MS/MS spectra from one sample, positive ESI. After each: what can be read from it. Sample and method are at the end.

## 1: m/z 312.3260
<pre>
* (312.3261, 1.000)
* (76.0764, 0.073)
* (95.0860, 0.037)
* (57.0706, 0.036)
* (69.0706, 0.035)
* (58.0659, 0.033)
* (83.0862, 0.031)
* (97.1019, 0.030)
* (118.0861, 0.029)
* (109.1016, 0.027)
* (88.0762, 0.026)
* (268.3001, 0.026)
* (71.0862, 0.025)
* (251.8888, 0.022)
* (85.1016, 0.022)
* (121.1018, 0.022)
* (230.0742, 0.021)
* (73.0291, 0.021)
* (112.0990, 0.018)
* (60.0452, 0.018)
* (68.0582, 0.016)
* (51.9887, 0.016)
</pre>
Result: Composition C20H42NO+; not identified further. Confidence 0.92. Elutes at 9.8 min.
Fragment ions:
312.3261 = C20H42NO+ precursor
268.3001 = C18H38N+ (C2H4O lost)
121.1018 = C9H13+
109.1016 = C8H13+
97.1019 = C7H13+
95.0860 = C7H11+
88.0762 = C4H10NO+
85.1016 = C6H13+
83.0862 = C6H11+
76.0764 = C3H10NO+
71.0862 = C5H11+
69.0706 = C5H9+
60.0452 = C2H6NO+
58.0659 = C3H8N+
57.0706 = C4H9+

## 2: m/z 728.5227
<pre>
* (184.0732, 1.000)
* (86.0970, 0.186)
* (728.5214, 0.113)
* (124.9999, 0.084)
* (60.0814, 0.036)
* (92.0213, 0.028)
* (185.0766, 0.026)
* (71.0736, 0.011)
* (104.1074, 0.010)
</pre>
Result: Level 3: PC 32:3 | C40H74NO8P | [M+H]+. Sum composition; the individual chains are not resolved. Elutes at 9.9 min.
Fragment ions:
728.5214 = C40H75NO8P+ precursor
184.0732 = C5H15NO4P+
124.9999 = C2H6O4P+
86.0970 = C5H12N+

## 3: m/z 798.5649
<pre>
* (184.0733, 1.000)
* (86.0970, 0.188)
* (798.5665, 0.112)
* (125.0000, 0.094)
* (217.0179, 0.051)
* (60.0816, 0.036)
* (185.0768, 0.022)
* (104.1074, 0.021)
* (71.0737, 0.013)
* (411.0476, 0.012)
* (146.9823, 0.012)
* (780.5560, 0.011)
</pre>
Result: [M+H]+ of PC 36:4;O, C44H80NO9P. Confidence 0.96. Elutes at 10.0 min.
Fragment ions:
798.5665 = C44H81NO9P+ precursor
184.0733 = C5H15NO4P+
125.0000 = C2H6O4P+
86.0970 = C5H12N+

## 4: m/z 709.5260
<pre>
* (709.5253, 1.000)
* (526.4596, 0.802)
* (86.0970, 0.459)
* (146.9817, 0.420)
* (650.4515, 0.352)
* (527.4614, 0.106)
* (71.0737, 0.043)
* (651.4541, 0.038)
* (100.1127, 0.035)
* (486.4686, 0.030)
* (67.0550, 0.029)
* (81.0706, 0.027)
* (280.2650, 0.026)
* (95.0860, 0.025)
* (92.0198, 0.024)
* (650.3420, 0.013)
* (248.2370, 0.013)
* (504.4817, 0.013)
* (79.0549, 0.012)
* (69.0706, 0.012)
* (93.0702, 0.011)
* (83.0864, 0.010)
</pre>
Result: Likely formula C38H75N2O6P ([M+Na]+, ion C38H75N2NaO6P+). Class: Sphingolipids. Confidence 0.99. Elutes at 10.0 min.
Fragment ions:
709.5253 = C38H75N2NaO6P+ precursor
526.4596 = C33H61NNaO2+
146.9817 = C2H5NaO4P+
100.1127 = C6H14N+
86.0970 = C5H12N+

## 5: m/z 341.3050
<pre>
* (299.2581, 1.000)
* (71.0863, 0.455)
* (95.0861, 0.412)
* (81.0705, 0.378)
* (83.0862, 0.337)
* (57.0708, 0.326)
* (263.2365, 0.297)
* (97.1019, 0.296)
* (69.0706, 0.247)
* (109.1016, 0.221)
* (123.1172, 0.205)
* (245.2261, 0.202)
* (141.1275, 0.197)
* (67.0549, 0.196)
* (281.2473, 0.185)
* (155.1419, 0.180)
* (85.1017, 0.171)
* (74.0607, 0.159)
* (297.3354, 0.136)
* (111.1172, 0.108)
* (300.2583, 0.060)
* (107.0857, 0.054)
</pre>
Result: Likely formula C21H40O3 ([M+H]+, ion C21H41O3+). Confidence 0.91. Elutes at 10.0 min.
Fragment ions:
299.2581 = C18H35O3+ (C3H6 lost)
141.1275 = C9H17O+
123.1172 = C9H15+
111.1172 = C8H15+
109.1016 = C8H13+
107.0857 = C8H11+
97.1019 = C7H13+
95.0861 = C7H11+
85.1017 = C6H13+
83.0862 = C6H11+
81.0705 = C6H9+
71.0863 = C5H11+
69.0706 = C5H9+
67.0549 = C5H7+
57.0708 = C4H9+

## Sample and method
Species: Homo sapiens
Instrument: Q-Exactive MS
Study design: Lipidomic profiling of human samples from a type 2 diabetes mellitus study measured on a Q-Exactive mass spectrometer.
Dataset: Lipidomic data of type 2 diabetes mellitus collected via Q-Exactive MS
